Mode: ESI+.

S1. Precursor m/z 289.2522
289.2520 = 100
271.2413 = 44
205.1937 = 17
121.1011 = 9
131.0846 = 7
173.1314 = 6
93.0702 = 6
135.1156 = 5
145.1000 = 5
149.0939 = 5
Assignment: Assigned ions: 271.2413 C20H31+, 205.1937 C15H25+, 131.0846 C10H11+, 121.1011 C9H13+. The ion is C20H33O+. Class: Fatty Acyls. Eluted at 475 s.

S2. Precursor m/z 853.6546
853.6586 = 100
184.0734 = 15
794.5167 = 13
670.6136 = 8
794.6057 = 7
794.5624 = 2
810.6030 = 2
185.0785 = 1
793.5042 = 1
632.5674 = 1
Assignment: No annotation. Eluted at 454 s.

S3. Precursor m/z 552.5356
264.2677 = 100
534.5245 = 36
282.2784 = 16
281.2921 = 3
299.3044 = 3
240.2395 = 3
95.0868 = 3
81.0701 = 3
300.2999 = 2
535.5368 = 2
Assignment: Peaks explained: 534.5245 C35H68NO2+, 282.2784 C18H36NO+, 264.2677 C18H34N+. [M+H]+ of Cer 18:1;O2/17:0, C35H69NO3 (rule-based lipid annotation). Double-bond positions are not determined. Eluted at 470 s.

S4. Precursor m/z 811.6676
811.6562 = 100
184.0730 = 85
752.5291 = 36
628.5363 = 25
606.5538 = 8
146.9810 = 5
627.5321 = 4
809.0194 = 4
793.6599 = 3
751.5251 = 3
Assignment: Fragments: 606.5538 C35H77NO4P+, 184.0730 C5H15NO4P+. Lipid SM 42:3;O2 (C47H91N2O6P, [M+H]+); chains and positions are not fixed. Eluted at 443 s.

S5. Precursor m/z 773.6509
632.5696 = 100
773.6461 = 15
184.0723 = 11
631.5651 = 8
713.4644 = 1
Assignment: Assigned ions: 632.5696 C37H79NO4P+, 184.0723 C5H15NO4P+. Lipid SM 39:1;O2 (C44H89N2O6P, [M+H]+); chains and positions are not fixed. Eluted at 456 s.

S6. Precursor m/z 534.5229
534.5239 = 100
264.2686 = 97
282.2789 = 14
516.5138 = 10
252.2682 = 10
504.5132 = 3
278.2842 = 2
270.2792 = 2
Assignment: Assigned ions: 282.2789 C18H36NO+, 264.2686 C18H34N+. The ion is C35H68NO2+. Class: Sphingolipids. Eluted at 425 s.

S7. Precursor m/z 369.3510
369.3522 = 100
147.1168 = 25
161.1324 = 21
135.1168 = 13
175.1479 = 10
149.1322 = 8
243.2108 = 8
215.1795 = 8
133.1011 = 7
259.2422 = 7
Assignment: The ion is C27H45+. Class: Steroids and steroid derivatives. Eluted at 361 s.

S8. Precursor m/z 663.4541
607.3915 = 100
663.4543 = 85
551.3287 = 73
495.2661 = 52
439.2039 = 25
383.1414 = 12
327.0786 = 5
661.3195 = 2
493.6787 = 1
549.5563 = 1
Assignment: Peaks explained: 607.3915 C38H56O4P+, 551.3287 C34H48O4P+, 495.2661 C30H40O4P+, 439.2039 C26H32O4P+. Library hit: Tris(2,4-di-tert-butylphenyl)phosphate; C42H63O4P; [M+H]+; CC(C)(C)c1ccc(OP(=O)(Oc2ccc(C(C)(C)C)cc2C(C)(C)C)Oc2ccc(C(C)(C)C)cc2C(C)(C)C)c(C(C)(C)C)c1. (Organic phosphoric acids and derivatives). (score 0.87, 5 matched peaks). Eluted at 455 s.

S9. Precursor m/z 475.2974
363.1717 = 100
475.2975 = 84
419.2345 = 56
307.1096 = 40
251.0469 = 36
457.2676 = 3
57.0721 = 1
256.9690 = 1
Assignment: Assigned ions: 419.2345 C24H36O4P+, 363.1717 C20H28O4P+, 307.1096 C16H20O4P+. Likely formula C28H43O4P ([M+H]+, ion C28H44O4P+). Class: Organic phosphoric acids and derivatives. Eluted at 343 s.
Candidates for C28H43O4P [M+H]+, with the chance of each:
  0.36 bis(2,4-ditert-butylphenyl) hydrogen phosphate, CC(C)(C)c1ccc(OP(=O)(O)Oc2ccc(C(C)(C)C)cc2C(C)(C)C)c(C(C)(C)C)c1
  0.64 something else

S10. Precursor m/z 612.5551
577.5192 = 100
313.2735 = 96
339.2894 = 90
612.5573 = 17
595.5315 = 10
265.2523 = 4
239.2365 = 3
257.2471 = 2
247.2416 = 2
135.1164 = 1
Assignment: Assigned ions: 577.5192 C37H69O4+, 339.2894 C21H39O3+, 313.2735 C19H37O3+. Lipid: DG 16:0_18:1 (C37H70O5, [M+NH4]+). Eluted at 478 s.

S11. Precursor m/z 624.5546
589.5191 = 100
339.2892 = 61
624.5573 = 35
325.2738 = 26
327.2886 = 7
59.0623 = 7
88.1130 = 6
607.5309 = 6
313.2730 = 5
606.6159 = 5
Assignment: Fragments are those of a diacylglycerol. Mass fits DG 17:1_18:1, C38H70O5, as [M+NH4]+. Eluted at 472 s.

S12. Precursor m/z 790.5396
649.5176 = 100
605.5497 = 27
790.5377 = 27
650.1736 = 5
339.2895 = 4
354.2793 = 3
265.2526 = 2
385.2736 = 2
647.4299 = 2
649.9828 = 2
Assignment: Fragments are those of a phosphatidylethanolamine. Mass fits PE 40:7, C45H76NO8P, as [M+H]+. Eluted at 382 s.

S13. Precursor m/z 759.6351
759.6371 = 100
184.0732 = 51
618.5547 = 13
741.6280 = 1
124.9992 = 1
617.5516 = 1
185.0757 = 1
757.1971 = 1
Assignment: Main product ions: 618.5547 C36H77NO4P+, 184.0732 C5H15NO4P+. SM 38:1;O2, C43H87N2O6P, [M+H]+; sphingomyelin by its class-specific fragments. Eluted at 435 s.

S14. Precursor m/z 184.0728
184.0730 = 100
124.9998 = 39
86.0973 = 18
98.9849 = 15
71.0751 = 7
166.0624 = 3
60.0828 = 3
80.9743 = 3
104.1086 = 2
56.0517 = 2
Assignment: Assigned ions: 124.9998 C2H6O4P+, 86.0973 C5H12N+. The ion is C5H15NO4P+. Eluted at 467 s.

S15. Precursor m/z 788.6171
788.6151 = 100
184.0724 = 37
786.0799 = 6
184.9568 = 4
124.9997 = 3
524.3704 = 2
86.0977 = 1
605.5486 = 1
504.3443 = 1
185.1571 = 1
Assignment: Peaks explained: 524.3704 C26H55NO7P+, 184.0724 C5H15NO4P+, 124.9997 C2H6O4P+. Level 3: PC 36:1 | C44H86NO8P | [M+H]+. Eluted at 441 s.

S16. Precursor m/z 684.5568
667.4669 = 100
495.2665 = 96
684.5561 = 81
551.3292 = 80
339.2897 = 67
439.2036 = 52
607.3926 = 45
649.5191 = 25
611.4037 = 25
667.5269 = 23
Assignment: Peaks explained: 667.5269 C43H71O5+, 649.5191 C43H69O4+, 339.2897 C21H39O3+. Head-group and chain ions give diacylglycerol: DG 18:1_22:6, C43H70O5, [M+NH4]+. Eluted at 456 s.

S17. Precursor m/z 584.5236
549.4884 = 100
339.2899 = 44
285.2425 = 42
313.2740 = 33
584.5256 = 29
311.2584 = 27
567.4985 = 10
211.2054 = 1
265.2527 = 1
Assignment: Assigned ions: 549.4884 C35H65O4+, 339.2899 C21H39O3+, 313.2740 C19H37O3+, 285.2425 C17H33O3+. [M+NH4]+ of DG 32:1, C35H66O5 (rule-based lipid annotation). Eluted at 448 s.

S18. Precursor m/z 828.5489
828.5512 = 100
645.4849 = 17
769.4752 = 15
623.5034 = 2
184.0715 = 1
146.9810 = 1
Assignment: Fragments: 769.4752 C43H71NaO8P+, 146.9810 C2H5NaO4P+. Likely formula C46H80NO8P ([M+Na]+, ion C46H80NNaO8P+). Class: Glycerophospholipids. Eluted at 365 s.

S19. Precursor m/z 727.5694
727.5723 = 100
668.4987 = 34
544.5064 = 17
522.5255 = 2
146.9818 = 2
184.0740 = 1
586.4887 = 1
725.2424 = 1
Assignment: Fragments: 668.4987 C36H72NNaO6P+, 522.5255 C34H68NO2+. Likely formula C39H81N2O6P ([M+Na]+, ion C39H81N2NaO6P+). Class: Sphingolipids. Eluted at 369 s.

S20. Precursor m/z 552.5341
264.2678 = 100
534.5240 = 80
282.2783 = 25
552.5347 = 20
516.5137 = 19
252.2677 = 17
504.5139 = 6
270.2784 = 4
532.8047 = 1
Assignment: Assigned ions: 534.5240 C35H68NO2+, 516.5137 C35H66NO+, 282.2783 C18H36NO+, 264.2678 C18H34N+. Lipid: Cer 18:1;O2/17:0 (C35H69NO3, [M+H]+). Eluted at 427 s.

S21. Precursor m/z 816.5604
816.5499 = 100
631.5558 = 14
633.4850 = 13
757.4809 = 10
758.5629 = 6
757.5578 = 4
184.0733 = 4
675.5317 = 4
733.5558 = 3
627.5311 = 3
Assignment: No annotation. Eluted at 365 s.

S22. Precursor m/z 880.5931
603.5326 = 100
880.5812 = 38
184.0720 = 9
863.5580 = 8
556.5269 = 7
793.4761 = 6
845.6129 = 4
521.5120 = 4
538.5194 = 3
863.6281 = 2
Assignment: Peaks explained: 863.5580 C45H84O13P+, 603.5326 C39H71O4+, 556.5269 C34H70NO4+. [M+NH4]+ of PI 36:2, C45H83O13P (rule-based lipid annotation). Eluted at 352 s.

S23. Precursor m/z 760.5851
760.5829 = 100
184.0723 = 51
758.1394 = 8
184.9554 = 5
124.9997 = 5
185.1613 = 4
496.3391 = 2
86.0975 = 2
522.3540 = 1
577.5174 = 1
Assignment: Peaks explained: 184.0723 C5H15NO4P+, 124.9997 C2H6O4P+. Lipid: PC 34:1 (C42H82NO8P, [M+H]+). Eluted at 403 s.

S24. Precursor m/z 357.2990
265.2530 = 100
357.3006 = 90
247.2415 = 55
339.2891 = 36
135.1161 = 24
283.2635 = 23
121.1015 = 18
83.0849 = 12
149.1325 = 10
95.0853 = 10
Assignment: Peaks explained: 339.2891 C21H39O3+, 265.2530 C18H33O+, 247.2415 C18H31+. Lipid MG 18:1 (C21H40O4, [M+H]+), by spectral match. (monoacylglycerol). Eluted at 457 s.

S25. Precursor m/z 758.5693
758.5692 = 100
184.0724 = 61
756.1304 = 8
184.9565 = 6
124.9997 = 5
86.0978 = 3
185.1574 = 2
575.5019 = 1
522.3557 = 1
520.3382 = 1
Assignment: Main product ions: 184.0724 C5H15NO4P+, 124.9997 C2H6O4P+. phosphatidylcholine; PC 34:2; C42H80NO8P; [M+H]+. Eluted at 384 s.

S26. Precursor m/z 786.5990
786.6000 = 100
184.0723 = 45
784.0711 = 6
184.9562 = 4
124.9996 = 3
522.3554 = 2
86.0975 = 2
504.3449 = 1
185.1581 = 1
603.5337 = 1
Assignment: Peaks explained: 184.0723 C5H15NO4P+, 124.9996 C2H6O4P+. [M+H]+ of PC 36:2, C44H84NO8P (rule-based lipid annotation). Eluted at 418 s.

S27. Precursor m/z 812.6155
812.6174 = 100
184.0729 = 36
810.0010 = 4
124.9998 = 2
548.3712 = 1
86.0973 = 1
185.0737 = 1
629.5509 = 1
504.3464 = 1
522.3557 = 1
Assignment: Fragments: 184.0729 C5H15NO4P+, 124.9998 C2H6O4P+. PC 38:3, C46H86NO8P, [M+H]+; phosphatidylcholine by its class-specific fragments. Only the total of carbons and double bonds is known. Eluted at 420 s.

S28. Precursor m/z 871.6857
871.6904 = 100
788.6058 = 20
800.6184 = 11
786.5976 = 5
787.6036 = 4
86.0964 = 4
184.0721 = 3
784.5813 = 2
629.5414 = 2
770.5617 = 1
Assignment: No annotation. Eluted at 413 s.

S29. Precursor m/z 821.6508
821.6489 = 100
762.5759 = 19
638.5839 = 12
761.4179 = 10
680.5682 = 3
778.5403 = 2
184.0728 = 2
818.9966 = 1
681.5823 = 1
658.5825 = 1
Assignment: Likely formula C46H91N2O6P ([M+Na]+, ion C46H91N2NaO6P+). Class: Sphingolipids. Eluted at 456 s.

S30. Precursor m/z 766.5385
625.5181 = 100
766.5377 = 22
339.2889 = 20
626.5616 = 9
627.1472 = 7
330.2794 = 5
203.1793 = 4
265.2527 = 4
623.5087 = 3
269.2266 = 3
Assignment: Lipid: PE 38:5 (C43H76NO8P, [M+H]+). Eluted at 389 s.

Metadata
Organism or sample type: Homo sapiens
Treatment: oleic acid
Strain: Huh7 Lok cell line
Method: QTOF positive mode
Material: cells
Medium: delipidated serum DMEM
Genotype: GCKR P446L variant overexpression
Dose: 200 uM
Time: 24 h
Data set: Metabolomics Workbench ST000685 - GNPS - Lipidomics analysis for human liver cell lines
